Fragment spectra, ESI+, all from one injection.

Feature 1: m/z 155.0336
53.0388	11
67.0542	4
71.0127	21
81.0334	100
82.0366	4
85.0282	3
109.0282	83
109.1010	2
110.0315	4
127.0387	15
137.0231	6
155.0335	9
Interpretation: Level 3: related to the [M+H]+ ion of Phloroglucinol, Oc1cc(O)cc(O)c1, with +CO (+27.9949 Da). 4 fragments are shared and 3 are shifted. Ion C7H7O4+, neutral C7H6O4. The scaffold is a hypothesis. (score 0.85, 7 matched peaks). RT 2 s.
Annotated peaks: m/z 155.0335 C7H7O4+ precursor | m/z 137.0231 C7H5O3+ (H2O lost) | m/z 127.0387 C6H7O3+ (CO lost) | m/z 109.0282 C6H5O2+ (CH2O2 lost) | m/z 85.0282 C4H5O2+ (C3H2O2 lost) | m/z 81.0334 C5H5O+ (C2H2O3 lost) | m/z 53.0388 C4H5+

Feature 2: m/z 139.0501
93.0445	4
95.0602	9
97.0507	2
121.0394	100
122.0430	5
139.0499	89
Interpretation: Neutral formula C6H6N2O2 ([M+H]+); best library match Urocanic acid, SMILES O=C(O)C=Cc1c[nH]cn1. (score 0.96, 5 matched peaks). RT 17 s.
Annotated peaks: m/z 139.0499 C6H7N2O2+ precursor | m/z 121.0394 C6H5N2O+ (H2O lost) | m/z 95.0602 C5H7N2+ (CO2 lost) | m/z 93.0445 C5H5N2+ (CH2O2 lost)

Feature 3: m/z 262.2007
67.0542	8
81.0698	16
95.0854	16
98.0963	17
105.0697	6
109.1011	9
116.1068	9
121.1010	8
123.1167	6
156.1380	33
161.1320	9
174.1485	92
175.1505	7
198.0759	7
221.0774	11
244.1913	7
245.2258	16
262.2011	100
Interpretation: Composition C13H28NO4+; not identified further. Confidence 0.93. RT 30 s.
Annotated peaks: m/z 262.2011 C13H28NO4+ precursor | m/z 174.1485 C9H20NO2+ (C4H8O2 lost) | m/z 161.1320 C12H17+ | m/z 156.1380 C9H18NO+ | m/z 123.1167 C9H15+ | m/z 116.1068 C6H14NO+ | m/z 109.1011 C8H13+ | m/z 105.0697 C8H9+ | m/z 98.0963 C6H12N+ | m/z 95.0854 C7H11+ | m/z 81.0698 C6H9+ | m/z 67.0542 C5H7+

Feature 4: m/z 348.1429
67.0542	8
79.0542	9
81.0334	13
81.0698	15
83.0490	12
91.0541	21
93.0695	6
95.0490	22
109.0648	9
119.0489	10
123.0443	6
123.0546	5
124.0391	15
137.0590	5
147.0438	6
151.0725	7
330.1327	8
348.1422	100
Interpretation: Composition C18H22NO6+; not identified further. Confidence 0.96. RT 32 s.
Annotated peaks: m/z 348.1422 C18H22NO6+ precursor | m/z 330.1327 C18H20NO5+ (H2O lost) | m/z 147.0438 C9H7O2+ | m/z 137.0590 C8H9O2+ | m/z 124.0391 C6H6NO2+ | m/z 123.0443 C7H7O2+ | m/z 119.0489 C8H7O+ | m/z 109.0648 C7H9O+ | m/z 95.0490 C6H7O+ | m/z 93.0695 C7H9+ | m/z 91.0541 C7H7+ | m/z 83.0490 C5H7O+ | m/z 81.0698 C6H9+ | m/z 81.0334 C5H5O+ | m/z 79.0542 C6H7+ | m/z 67.0542 C5H7+

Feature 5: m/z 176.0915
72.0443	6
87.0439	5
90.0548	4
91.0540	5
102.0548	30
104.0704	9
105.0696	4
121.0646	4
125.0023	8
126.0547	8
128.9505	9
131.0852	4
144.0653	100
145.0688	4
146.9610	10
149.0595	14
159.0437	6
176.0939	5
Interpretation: Ion C7H14NO4+, likely [M+H]+ of C7H13NO4; structure open. Confidence 0.92. RT 34 s.
Annotated peaks: m/z 144.0653 C6H10NO3+ (CH4O lost) | m/z 126.0547 C6H8NO2+ (CH6O2 lost) | m/z 104.0704 C4H10NO2+ (C3H4O2 lost) | m/z 102.0548 C4H8NO2+ (C3H6O2 lost) | m/z 90.0548 C3H8NO2+ (C4H6O2 lost) | m/z 87.0439 C4H7O2+ (C3H7NO2 lost) | m/z 72.0443 C3H6NO+

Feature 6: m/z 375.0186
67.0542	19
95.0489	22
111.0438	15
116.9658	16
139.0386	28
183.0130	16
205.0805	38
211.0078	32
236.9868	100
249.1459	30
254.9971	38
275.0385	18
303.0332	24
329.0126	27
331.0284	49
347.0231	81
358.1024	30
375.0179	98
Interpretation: Precursor ion composition C13H11O13+; no structure assigned. RT 40 s.
Annotated peaks: m/z 375.0179 C13H11O13+ precursor | m/z 347.0231 C12H11O12+ (CO lost) | m/z 331.0284 C12H11O11+ (CO2 lost) | m/z 329.0126 C12H9O11+ (CH2O2 lost) | m/z 303.0332 C11H11O10+ (C2O3 lost) | m/z 275.0385 C10H11O9+ (C3O4 lost) | m/z 254.9971 C6H7O11+ | m/z 236.9868 C6H5O10+ | m/z 211.0078 C5H7O9+ | m/z 139.0386 C7H7O3+ | m/z 111.0438 C6H7O2+ | m/z 95.0489 C6H7O+ | m/z 67.0542 C5H7+

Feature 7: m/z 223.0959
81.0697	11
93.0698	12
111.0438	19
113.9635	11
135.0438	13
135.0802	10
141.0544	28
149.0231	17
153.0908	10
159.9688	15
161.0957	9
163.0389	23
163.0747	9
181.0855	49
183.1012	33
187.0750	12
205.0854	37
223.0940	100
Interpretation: Unassigned. RT 41 s.

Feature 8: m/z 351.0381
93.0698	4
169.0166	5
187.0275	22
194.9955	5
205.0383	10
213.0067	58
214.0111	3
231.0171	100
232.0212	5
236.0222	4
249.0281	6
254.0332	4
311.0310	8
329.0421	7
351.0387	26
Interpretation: Unknown. RT 42 s.

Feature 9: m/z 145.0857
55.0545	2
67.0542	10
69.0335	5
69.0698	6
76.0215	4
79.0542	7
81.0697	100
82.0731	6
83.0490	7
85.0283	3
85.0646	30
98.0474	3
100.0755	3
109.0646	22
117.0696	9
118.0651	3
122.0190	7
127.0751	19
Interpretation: Ion C7H13O3+, likely [M+H]+ of C7H12O3; structure open. Confidence 0.96. RT 49 s.
Annotated peaks: m/z 127.0751 C7H11O2+ (H2O lost) | m/z 109.0646 C7H9O+ (2 H2O lost) | m/z 85.0646 C5H9O+ (C2H4O2 lost) | m/z 83.0490 C5H7O+ (C2H6O2 lost) | m/z 81.0697 C6H9+ (CH2O2 + H2O lost) | m/z 79.0542 C6H7+ (CH6O3 lost) | m/z 69.0698 C5H9+ (C2H4O3 lost) | m/z 69.0335 C4H5O+ (C3H8O2 lost) | m/z 67.0542 C5H7+ (C2H6O3 lost)

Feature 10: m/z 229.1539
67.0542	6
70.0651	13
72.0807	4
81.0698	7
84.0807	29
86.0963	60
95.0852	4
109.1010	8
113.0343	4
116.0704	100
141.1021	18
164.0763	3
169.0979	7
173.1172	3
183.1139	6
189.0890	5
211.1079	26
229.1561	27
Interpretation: Ion C11H21N2O3+, likely [M+H]+ of C11H20N2O3; structure open. Class: Carboxylic acids and derivatives. Confidence 0.91. RT 59 s.
Annotated peaks: m/z 229.1561 C11H21N2O3+ precursor | m/z 141.1021 C7H13N2O+ (C4H8O2 lost) | m/z 116.0704 C5H10NO2+ | m/z 109.1010 C8H13+ | m/z 95.0852 C7H11+ | m/z 86.0963 C5H12N+ | m/z 84.0807 C5H10N+ | m/z 81.0698 C6H9+ | m/z 70.0651 C4H8N+ | m/z 67.0542 C5H7+

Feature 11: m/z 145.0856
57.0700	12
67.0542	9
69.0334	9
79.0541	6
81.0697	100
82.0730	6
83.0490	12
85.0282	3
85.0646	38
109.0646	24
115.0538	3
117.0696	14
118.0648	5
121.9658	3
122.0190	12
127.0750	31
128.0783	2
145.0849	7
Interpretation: Ion C7H13O3+, likely [M+H]+ of C7H12O3; structure open. Confidence 0.96. RT 70 s.
Annotated peaks: m/z 145.0849 C7H13O3+ precursor | m/z 127.0750 C7H11O2+ (H2O lost) | m/z 109.0646 C7H9O+ (2 H2O lost) | m/z 85.0646 C5H9O+ (C2H4O2 lost) | m/z 83.0490 C5H7O+ (C2H6O2 lost) | m/z 81.0697 C6H9+ (CH2O2 + H2O lost) | m/z 79.0541 C6H7+ (CH6O3 lost) | m/z 69.0334 C4H5O+ (C3H8O2 lost) | m/z 67.0542 C5H7+ (C2H6O3 lost) | m/z 57.0700 C4H9+ (C3H4O3 lost)

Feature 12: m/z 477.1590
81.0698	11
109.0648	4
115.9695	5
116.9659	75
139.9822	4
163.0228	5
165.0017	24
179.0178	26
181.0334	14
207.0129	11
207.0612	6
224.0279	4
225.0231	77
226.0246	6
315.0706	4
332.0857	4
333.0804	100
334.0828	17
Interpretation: Unassigned. RT 73 s.

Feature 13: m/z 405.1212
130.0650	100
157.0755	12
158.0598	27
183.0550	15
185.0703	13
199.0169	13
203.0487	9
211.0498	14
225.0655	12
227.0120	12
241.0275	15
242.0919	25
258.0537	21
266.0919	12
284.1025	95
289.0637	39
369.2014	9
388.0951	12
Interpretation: Ion C18H21N4O5S+, likely [M+H]+ of C18H20N4O5S; structure open. Confidence 0.95. RT 81 s.
Annotated peaks: m/z 388.0951 C18H18N3O5S+ (NH3 lost) | m/z 289.0637 C14H13N2O3S+ | m/z 284.1025 C15H14N3O3+ | m/z 266.0919 C15H12N3O2+ | m/z 242.0919 C13H12N3O2+ | m/z 158.0598 C10H8NO+ | m/z 157.0755 C10H9N2+ | m/z 130.0650 C9H8N+

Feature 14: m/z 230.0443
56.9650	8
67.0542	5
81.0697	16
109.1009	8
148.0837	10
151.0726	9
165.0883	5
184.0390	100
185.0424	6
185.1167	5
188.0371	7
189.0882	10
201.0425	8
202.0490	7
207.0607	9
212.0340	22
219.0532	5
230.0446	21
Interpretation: Ion C12H8NO4+, likely [M+H]+ of C12H7NO4; structure open. Confidence 0.97. RT 88 s.
Annotated peaks: m/z 230.0446 C12H8NO4+ precursor | m/z 202.0490 C11H8NO3+ (CO lost) | m/z 184.0390 C11H6NO2+ (CH2O2 lost)
Chance of each structure for C12H7NO4 [M+H]+: Resazurin, O=c1ccc2[n+]([O-])c3ccc(O)cc3oc-2c1, p=47% | 4-hydroxy-6H-pyrano[3,2-c]quinoline-2,5-dione, O=c1cc(O)c2c(=O)[nH]c3ccccc3c2o1, p=6% | 2-methyl-7H-furo[3,2-g]isoquinoline-4,6,9-trione, Cc1cc2c(o1)C(=O)c1c[nH]c(=O)cc1C2=O, p=5% | something else, p=42%

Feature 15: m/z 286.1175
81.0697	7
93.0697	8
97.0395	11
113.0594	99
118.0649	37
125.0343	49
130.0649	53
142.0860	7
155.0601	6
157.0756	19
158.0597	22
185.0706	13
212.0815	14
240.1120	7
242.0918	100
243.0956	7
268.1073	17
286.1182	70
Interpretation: Ion C15H16N3O3+, likely [M+H]+ of C15H15N3O3; structure open. Confidence 0.86. RT 88 s.
Annotated peaks: m/z 286.1182 C15H16N3O3+ precursor | m/z 268.1073 C15H14N3O2+ (H2O lost) | m/z 242.0918 C13H12N3O2+ (C2H4O lost) | m/z 240.1120 C14H14N3O+ (CH2O2 lost) | m/z 212.0815 C12H10N3O+ (C3H6O2 lost) | m/z 185.0706 C11H9N2O+ | m/z 158.0597 C10H8NO+ | m/z 157.0756 C10H9N2+ | m/z 155.0601 C10H7N2+ | m/z 142.0860 C7H12NO2+ | m/z 130.0649 C9H8N+ | m/z 125.0343 C5H5N2O2+ | m/z 118.0649 C8H8N+ | m/z 113.0594 C6H9O2+ | m/z 97.0395 C4H5N2O+ | m/z 93.0697 C7H9+ | m/z 81.0697 C6H9+
Chance of each structure: CC(O)C1NC(=O)C(=Cc2c[nH]c3ccccc23)NC1=O as [M+H]+ (in silico), p=11% | CC(O)C1NC(=O)C2CC3(O)c4ccccc4NC3N2C1=O as [M+H-H2O]+, p=5% | 3-(3-hydroxypropylamino)-4-(1H-indol-3-yl)pyrrole-2,5-dione, O=C1NC(=O)C(c2c[nH]c3ccccc23)=C1NCCCO as [M+H]+, p=4% | something else, p=80%

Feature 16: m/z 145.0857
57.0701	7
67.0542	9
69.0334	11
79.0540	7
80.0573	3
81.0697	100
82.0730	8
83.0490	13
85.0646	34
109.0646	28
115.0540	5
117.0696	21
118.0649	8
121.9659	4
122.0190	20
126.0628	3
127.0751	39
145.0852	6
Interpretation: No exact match. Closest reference: 6-Hydroxycaproic acid, O=C(O)CCCCCO ([M+H]+ 133.0859), shifted by +12.0000 (+C). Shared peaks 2, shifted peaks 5. So [M+H]+ of C7H12O3. The formula is firmer than the structure. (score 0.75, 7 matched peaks). RT 91 s.
Annotated peaks: m/z 145.0852 C7H13O3+ precursor | m/z 127.0751 C7H11O2+ (H2O lost) | m/z 109.0646 C7H9O+ (2 H2O lost) | m/z 85.0646 C5H9O+ (C2H4O2 lost) | m/z 81.0697 C6H9+ (CH2O2 + H2O lost) | m/z 79.0540 C6H7+ (CH6O3 lost)

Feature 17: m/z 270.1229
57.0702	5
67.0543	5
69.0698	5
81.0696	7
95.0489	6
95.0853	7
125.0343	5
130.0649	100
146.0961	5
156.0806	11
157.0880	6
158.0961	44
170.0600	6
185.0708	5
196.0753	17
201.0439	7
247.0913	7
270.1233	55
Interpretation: Ion C15H16N3O2+, likely [M+H]+ of C15H15N3O2; structure open. Confidence 0.89. RT 125 s.
Annotated peaks: m/z 270.1233 C15H16N3O2+ precursor | m/z 196.0753 C13H10NO+ (C2H6N2O lost) | m/z 185.0708 C11H9N2O+ (C4H7NO lost) | m/z 170.0600 C11H8NO+ | m/z 158.0961 C11H12N+ | m/z 156.0806 C11H10N+ | m/z 146.0961 C10H12N+ | m/z 130.0649 C9H8N+ | m/z 125.0343 C5H5N2O2+ | m/z 95.0853 C7H11+ | m/z 95.0489 C6H7O+ | m/z 81.0696 C6H9+ | m/z 69.0698 C5H9+ | m/z 67.0543 C5H7+ | m/z 57.0702 C4H9+
Chance of each structure for C15H15N3O2 [M+H]+: CC1c2[nH]c3ccccc3c2CC2C(=O)NCC(=O)N21 (in silico), p=8% | CC1c2[nH]c3ccccc3c2CC2C(=O)N(C)C(=O)N21, p=4% | something else, p=88%

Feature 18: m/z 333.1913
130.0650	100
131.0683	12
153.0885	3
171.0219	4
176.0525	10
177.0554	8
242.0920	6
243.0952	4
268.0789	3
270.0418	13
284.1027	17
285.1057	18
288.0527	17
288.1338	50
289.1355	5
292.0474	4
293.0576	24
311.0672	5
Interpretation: Ion C17H25N4O3+, likely [M+NH4]+ of C17H21N3O3; structure open. Confidence 0.99. RT 125 s.
Annotated peaks: m/z 288.1338 C15H18N3O3+ (C2H7N lost) | m/z 130.0650 C9H8N+

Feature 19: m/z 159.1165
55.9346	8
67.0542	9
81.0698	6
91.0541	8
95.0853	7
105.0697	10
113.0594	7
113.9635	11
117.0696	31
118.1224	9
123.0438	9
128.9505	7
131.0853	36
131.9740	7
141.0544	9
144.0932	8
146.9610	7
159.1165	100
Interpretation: Composition C12H15+; not identified further. May be an in-source fragment. Confidence 0.98. RT 134 s.
Annotated peaks: m/z 159.1165 C12H15+ precursor | m/z 144.0932 C11H12+• | m/z 131.0853 C10H11+ (C2H4 lost) | m/z 117.0696 C9H9+ (C3H6 lost) | m/z 105.0697 C8H9+ (C4H6 lost) | m/z 95.0853 C7H11+ (C5H4 lost) | m/z 91.0541 C7H7+ (C5H8 lost) | m/z 81.0698 C6H9+ (C6H6 lost) | m/z 67.0542 C5H7+ (C7H8 lost)

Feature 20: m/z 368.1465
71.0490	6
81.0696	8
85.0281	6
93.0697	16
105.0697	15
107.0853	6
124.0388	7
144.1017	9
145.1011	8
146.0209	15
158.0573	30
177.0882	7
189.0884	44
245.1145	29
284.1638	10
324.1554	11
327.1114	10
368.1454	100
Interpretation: Ion C19H23NNaO5+, likely [M+Na]+ of C19H23NO5; structure open. Confidence 0.95. RT 139 s.
Annotated peaks: m/z 368.1454 C19H23NNaO5+ precursor | m/z 324.1554 C18H23NNaO3+ (CO2 lost) | m/z 284.1638 C18H22NO2+ (CHNaO3 lost) | m/z 245.1145 C13H18NaO3+ | m/z 189.0884 C10H14NaO2+ | m/z 177.0882 C9H14NaO2+ | m/z 158.0573 C8H9NNaO+ | m/z 146.0209 C6H5NNaO2+ | m/z 145.1011 C11H13+ | m/z 144.1017 C7H14NO2+ | m/z 124.0388 C6H6NO2+ | m/z 107.0853 C8H11+ | m/z 105.0697 C8H9+ | m/z 93.0697 C7H9+ | m/z 85.0281 C4H5O2+ | m/z 81.0696 C6H9+ | m/z 71.0490 C4H7O+

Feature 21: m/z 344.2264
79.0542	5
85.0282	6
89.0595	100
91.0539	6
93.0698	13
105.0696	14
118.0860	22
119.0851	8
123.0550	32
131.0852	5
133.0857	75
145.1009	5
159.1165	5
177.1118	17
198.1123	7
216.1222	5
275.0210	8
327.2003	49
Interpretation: Composition C14H34NO8+; not identified further. Confidence 1.00. RT 142 s.
Annotated peaks: m/z 327.2003 C14H31O8+ (NH3 lost) | m/z 177.1118 C8H17O4+ | m/z 159.1165 C12H15+ | m/z 145.1009 C11H13+ | m/z 133.0857 C6H13O3+ | m/z 131.0852 C10H11+ | m/z 119.0851 C9H11+ | m/z 105.0696 C8H9+ | m/z 93.0698 C7H9+ | m/z 91.0539 C7H7+ | m/z 89.0595 C4H9O2+ | m/z 85.0282 C4H5O2+ | m/z 79.0542 C6H7+

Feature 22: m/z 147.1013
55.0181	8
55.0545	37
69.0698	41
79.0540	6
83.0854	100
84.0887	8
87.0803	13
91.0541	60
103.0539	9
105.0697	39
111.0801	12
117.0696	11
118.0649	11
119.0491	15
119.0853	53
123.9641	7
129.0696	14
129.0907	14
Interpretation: Ion C7H15O3+, likely [M+H]+ of C7H14O3; structure open. Confidence 0.98. RT 144 s.
Annotated peaks: m/z 129.0907 C7H13O2+ (H2O lost) | m/z 111.0801 C7H11O+ (2 H2O lost) | m/z 87.0803 C5H11O+ (C2H4O2 lost) | m/z 83.0854 C6H11+ (CH2O2 + H2O lost) | m/z 79.0540 C6H7+ (CH8O3 lost) | m/z 69.0698 C5H9+ (C2H6O3 lost) | m/z 55.0545 C4H7+ (C3H8O3 lost) | m/z 55.0181 C3H3O+ (C4H12O2 lost)
Chance of each structure for C7H14O3 [M+H]+: 7-hydroxyheptanoic acid, O=C(O)CCCCCCO, p=12% | something else, p=88%

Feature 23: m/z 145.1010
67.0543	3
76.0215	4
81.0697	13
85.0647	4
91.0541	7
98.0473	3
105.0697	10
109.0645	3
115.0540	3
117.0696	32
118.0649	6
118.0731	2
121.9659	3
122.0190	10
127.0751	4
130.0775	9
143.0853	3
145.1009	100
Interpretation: Composition C11H13+; not identified further. Confidence 1.00. RT 152 s.
Annotated peaks: m/z 145.1009 C11H13+ precursor | m/z 130.0775 C10H10+• | m/z 117.0696 C9H9+ (C2H4 lost) | m/z 115.0540 C9H7+ (C2H6 lost) | m/z 105.0697 C8H9+ (C3H4 lost) | m/z 91.0541 C7H7+ (C4H6 lost) | m/z 81.0697 C6H9+ (C5H4 lost) | m/z 67.0543 C5H7+ (C6H6 lost)

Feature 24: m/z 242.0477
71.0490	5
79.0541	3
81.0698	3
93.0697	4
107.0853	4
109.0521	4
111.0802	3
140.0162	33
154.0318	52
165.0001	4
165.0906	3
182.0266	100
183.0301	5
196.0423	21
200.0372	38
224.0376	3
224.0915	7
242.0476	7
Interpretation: Ion C10H12NO4S+, likely [M+H]+ of C10H11NO4S; structure open. Confidence 0.97. RT 156 s.
Annotated peaks: m/z 242.0476 C10H12NO4S+ precursor | m/z 200.0372 C8H10NO3S+ (C2H2O lost) | m/z 196.0423 C9H10NO2S+ (CH2O2 lost) | m/z 182.0266 C8H8NO2S+ (C2H4O2 lost) | m/z 165.0001 C8H5O2S+ (C2H7NO2 lost) | m/z 154.0318 C7H8NOS+ (C3H4O3 lost) | m/z 140.0162 C6H6NOS+ | m/z 71.0490 C4H7O+
Chance of each structure for C10H11NO4S [M+H]+: 2-(5-acetamido-2-hydroxyphenyl)sulfanylacetic acid, CC(=O)Nc1ccc(O)c(SCC(=O)O)c1, p=15% | CC(=O)Nc1cc(SCC(=O)O)ccc1O (in silico), p=9% | something else, p=76%

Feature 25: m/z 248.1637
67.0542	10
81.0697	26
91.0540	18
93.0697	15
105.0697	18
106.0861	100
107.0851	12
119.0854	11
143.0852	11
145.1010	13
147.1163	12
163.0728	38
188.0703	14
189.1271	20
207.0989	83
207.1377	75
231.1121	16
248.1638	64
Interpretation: Composition C15H22NO2+; not identified further. Confidence 1.00. RT 156 s.
Annotated peaks: m/z 248.1638 C15H22NO2+ precursor | m/z 207.1377 C13H19O2+ (C2H3N lost) | m/z 189.1271 C13H17O+ (C2H5NO lost) | m/z 147.1163 C11H15+ | m/z 145.1010 C11H13+ | m/z 143.0852 C11H11+ | m/z 119.0854 C9H11+ | m/z 107.0851 C8H11+ | m/z 106.0861 C4H12NO2+ | m/z 105.0697 C8H9+ | m/z 93.0697 C7H9+ | m/z 91.0540 C7H7+ | m/z 81.0697 C6H9+ | m/z 67.0542 C5H7+

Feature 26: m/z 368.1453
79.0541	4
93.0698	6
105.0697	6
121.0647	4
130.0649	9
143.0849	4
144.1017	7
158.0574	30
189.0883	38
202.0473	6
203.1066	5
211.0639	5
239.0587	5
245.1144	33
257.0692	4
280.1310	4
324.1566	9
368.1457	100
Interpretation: Ion C19H23NNaO5+, likely [M+Na]+ of C19H23NO5; structure open. Confidence 0.92. RT 159 s.
Annotated peaks: m/z 368.1457 C19H23NNaO5+ precursor | m/z 324.1566 C18H23NNaO3+ (CO2 lost) | m/z 280.1310 C16H19NNaO2+ (C3H4O3 lost) | m/z 245.1144 C13H18NaO3+ | m/z 203.1066 C13H15O2+ | m/z 202.0473 C9H9NNaO3+ | m/z 189.0883 C10H14NaO2+ | m/z 158.0574 C8H9NNaO+ | m/z 144.1017 C7H14NO2+ | m/z 143.0849 C11H11+ | m/z 130.0649 C9H8N+ | m/z 121.0647 C8H9O+ | m/z 105.0697 C8H9+ | m/z 93.0698 C7H9+ | m/z 79.0541 C6H7+

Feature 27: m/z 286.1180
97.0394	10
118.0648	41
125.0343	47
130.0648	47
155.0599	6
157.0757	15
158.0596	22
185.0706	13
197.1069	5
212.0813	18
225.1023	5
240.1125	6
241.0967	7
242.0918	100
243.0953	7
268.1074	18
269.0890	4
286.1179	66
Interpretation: Ion C15H16N3O3+, likely [M+H]+ of C15H15N3O3; structure open. Confidence 0.87. RT 163 s.
Annotated peaks: m/z 286.1179 C15H16N3O3+ precursor | m/z 268.1074 C15H14N3O2+ (H2O lost) | m/z 242.0918 C13H12N3O2+ (C2H4O lost) | m/z 241.0967 C14H13N2O2+ (CH3NO lost) | m/z 240.1125 C14H14N3O+ (CH2O2 lost) | m/z 225.1023 C14H13N2O+ (CH3NO2 lost) | m/z 212.0813 C12H10N3O+ (C3H6O2 lost) | m/z 197.1069 C13H13N2+ (C2H3NO3 lost) | m/z 185.0706 C11H9N2O+ | m/z 158.0596 C10H8NO+ | m/z 157.0757 C10H9N2+ | m/z 155.0599 C10H7N2+ | m/z 130.0648 C9H8N+ | m/z 125.0343 C5H5N2O2+ | m/z 118.0648 C8H8N+ | m/z 97.0394 C4H5N2O+
Chance of each structure: CC(O)C1NC(=O)C(=Cc2c[nH]c3ccccc23)NC1=O as [M+H]+ (in silico), p=11% | CC(O)C1NC(=O)C2CC3(O)c4ccccc4NC3N2C1=O as [M+H-H2O]+, p=5% | 3-(3-hydroxypropylamino)-4-(1H-indol-3-yl)pyrrole-2,5-dione, O=C1NC(=O)C(c2c[nH]c3ccccc23)=C1NCCCO as [M+H]+, p=4% | something else, p=80%

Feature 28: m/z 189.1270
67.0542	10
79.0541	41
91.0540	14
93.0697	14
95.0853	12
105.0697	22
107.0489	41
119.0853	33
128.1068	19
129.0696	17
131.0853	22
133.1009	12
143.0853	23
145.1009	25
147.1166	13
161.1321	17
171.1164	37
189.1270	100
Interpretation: Composition C13H17O+; not identified further. Confidence 1.00. RT 164 s.
Annotated peaks: m/z 189.1270 C13H17O+ precursor | m/z 171.1164 C13H15+ (H2O lost) | m/z 161.1321 C12H17+ (CO lost) | m/z 147.1166 C11H15+ (C2H2O lost) | m/z 145.1009 C11H13+ (C2H4O lost) | m/z 143.0853 C11H11+ (C2H6O lost) | m/z 133.1009 C10H13+ (C3H4O lost) | m/z 131.0853 C10H11+ (C3H6O lost) | m/z 129.0696 C10H9+ (C3H8O lost) | m/z 119.0853 C9H11+ (C4H6O lost) | m/z 107.0489 C7H7O+ (C6H10 lost) | m/z 105.0697 C8H9+ (C5H8O lost) | m/z 95.0853 C7H11+ (C6H6O lost) | m/z 93.0697 C7H9+ (C6H8O lost) | m/z 91.0540 C7H7+ (C6H10O lost) | m/z 79.0541 C6H7+ | m/z 67.0542 C5H7+

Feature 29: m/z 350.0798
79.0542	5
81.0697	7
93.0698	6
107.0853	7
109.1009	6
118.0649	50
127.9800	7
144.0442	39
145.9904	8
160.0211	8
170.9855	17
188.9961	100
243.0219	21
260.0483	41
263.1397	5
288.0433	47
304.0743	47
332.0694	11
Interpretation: Ion C15H16N3O5S+, likely [M+H]+ of C15H15N3O5S; structure open. Confidence 0.85. RT 169 s.
Annotated peaks: m/z 332.0694 C15H14N3O4S+ (H2O lost) | m/z 304.0743 C14H14N3O3S+ (CH2O2 lost) | m/z 288.0433 C13H10N3O3S+ (C2H6O2 lost) | m/z 260.0483 C12H10N3O2S+ (C3H6O3 lost) | m/z 243.0219 C12H7N2O2S+ | m/z 188.9961 C5H5N2O4S+ | m/z 170.9855 C5H3N2O3S+ | m/z 160.0211 C9H6NS+ | m/z 145.9904 C4H4NO3S+ | m/z 144.0442 C9H6NO+ | m/z 127.9800 C4H2NO2S+ | m/z 118.0649 C8H8N+ | m/z 107.0853 C8H11+ | m/z 93.0698 C7H9+ | m/z 81.0697 C6H9+ | m/z 79.0542 C6H7+

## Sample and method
Organism or sample type: Alternaria
Acquired on: Q Exactive
Preparation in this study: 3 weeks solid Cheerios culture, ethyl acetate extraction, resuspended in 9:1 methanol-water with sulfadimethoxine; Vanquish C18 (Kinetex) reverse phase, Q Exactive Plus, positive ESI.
Time: 3 weeks
Method: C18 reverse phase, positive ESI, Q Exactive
Extract: ethyl acetate
Material: fungal culture extract
Project: Chemical and Genetic Fungal Diversity
MassIVE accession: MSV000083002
